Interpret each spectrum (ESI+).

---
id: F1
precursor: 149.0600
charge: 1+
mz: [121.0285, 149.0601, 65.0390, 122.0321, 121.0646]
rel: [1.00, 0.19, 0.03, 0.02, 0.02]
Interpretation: Composition C9H9O2+; not identified further. (p = 1.00). RT = 332 s.
Fragment ions: 121.0285 = C7H5O2+ loss of C2H4; 149.0601 = precursor

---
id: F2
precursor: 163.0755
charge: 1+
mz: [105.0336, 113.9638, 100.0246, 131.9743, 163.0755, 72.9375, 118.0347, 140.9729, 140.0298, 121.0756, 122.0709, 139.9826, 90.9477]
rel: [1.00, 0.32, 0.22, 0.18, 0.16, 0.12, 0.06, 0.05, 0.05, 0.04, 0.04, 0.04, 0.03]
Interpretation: Composition C10H11O2+; not identified further. (p = 0.92). RT = 395 s.
Fragment ions: 105.0336 = C7H5O+ loss of C3H6O; 163.0755 = precursor
Candidates, with the chance of each: Benzoylacetone, CC(=O)CC(=O)c1ccccc1 as [M+H]+: 0.30; Allyl benzoate, C=CCOC(=O)c1ccccc1 as [M+H]+: 0.06; 2-hydroxypropyl benzoate, CC(O)COC(=O)c1ccccc1 as [M+H-H2O]+: 0.05; 3-hydroxypropyl benzoate, O=C(OCCCO)c1ccccc1 as [M+H-H2O]+: 0.03; not listed: 0.56

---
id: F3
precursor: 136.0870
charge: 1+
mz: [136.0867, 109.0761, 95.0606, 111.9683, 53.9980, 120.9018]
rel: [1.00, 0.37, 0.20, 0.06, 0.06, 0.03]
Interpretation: Composition C7H10N3+; not identified further. (p = 0.99). RT = 464 s.
Fragment ions: 95.0606 = C5H7N2+ loss of C2H3N; 109.0761 = C6H9N2+ loss of HCN; 136.0867 = precursor
Candidates for C7H11N3O [M+H-H2O]+, with the chance of each: N-Acetylhistamine, CC(=O)NCCc1c[nH]cn1: 0.16; not listed: 0.84

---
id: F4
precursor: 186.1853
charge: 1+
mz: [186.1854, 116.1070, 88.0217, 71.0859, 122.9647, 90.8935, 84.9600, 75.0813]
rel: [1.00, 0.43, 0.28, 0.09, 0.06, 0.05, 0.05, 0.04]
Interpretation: C11H24NO+; most likely C11H23NO as [M+H]+. No structure assigned. (p = 0.98). RT = 334 s.
Fragment ions: 71.0859 = C5H11+; 75.0813 = C4H11O+; 116.1070 = C6H14NO+ loss of C5H10; 186.1854 = precursor
Candidates for C11H23NO [M+H]+, with the chance of each: CCC(C)CNC(=O)C(C)C(C)C (in silico): 0.12; N-[(2S)-2-methylbutyl]hexanamide, CCCCCC(=O)NCC(C)CC: 0.08; 3-methyl-N-(2-methylbutyl)pentanamide, CCC(C)CNC(=O)CC(C)CC: 0.08; N-pentylhexanamide, CCCCCNC(=O)CCCCC: 0.07; not listed: 0.65

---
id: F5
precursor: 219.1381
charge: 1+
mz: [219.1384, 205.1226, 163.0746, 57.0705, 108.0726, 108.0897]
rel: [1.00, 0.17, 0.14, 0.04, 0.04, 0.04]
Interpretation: Composition C14H19O2+; not identified further. (p = 0.99). RT = 299 s.
Fragment ions: 57.0705 = C4H9+; 163.0746 = C10H11O2+ loss of C4H8; 205.1226 = C13H17O2+ loss of CH2; 219.1384 = precursor

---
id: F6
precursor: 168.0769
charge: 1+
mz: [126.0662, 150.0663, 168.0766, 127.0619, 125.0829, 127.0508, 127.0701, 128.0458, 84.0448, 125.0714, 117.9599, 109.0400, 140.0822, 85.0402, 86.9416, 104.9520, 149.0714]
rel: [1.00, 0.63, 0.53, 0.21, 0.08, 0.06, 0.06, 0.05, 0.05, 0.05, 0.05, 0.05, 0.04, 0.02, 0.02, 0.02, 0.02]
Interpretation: Composition C7H10N3O2+; not identified further. (p = 1.00). RT = 702 s.
Fragment ions: 84.0448 = C4H6NO+ loss of C3H4N2O; 109.0400 = C5H5N2O+ loss of C2H5NO; 125.0714 = C6H9N2O+ loss of HNCO; 126.0662 = C5H8N3O+ loss of C2H2O; 127.0508 = C5H7N2O2+ loss of C2H3N; 128.0458 = C4H6N3O2+ loss of C3H4; 140.0822 = C6H10N3O+ loss of CO; 150.0663 = C7H8N3O+ loss of H2O; 168.0766 = precursor

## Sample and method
Acquired on: Q Exactive
This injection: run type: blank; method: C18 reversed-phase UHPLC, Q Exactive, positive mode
Project: SEED - Rat Cecum
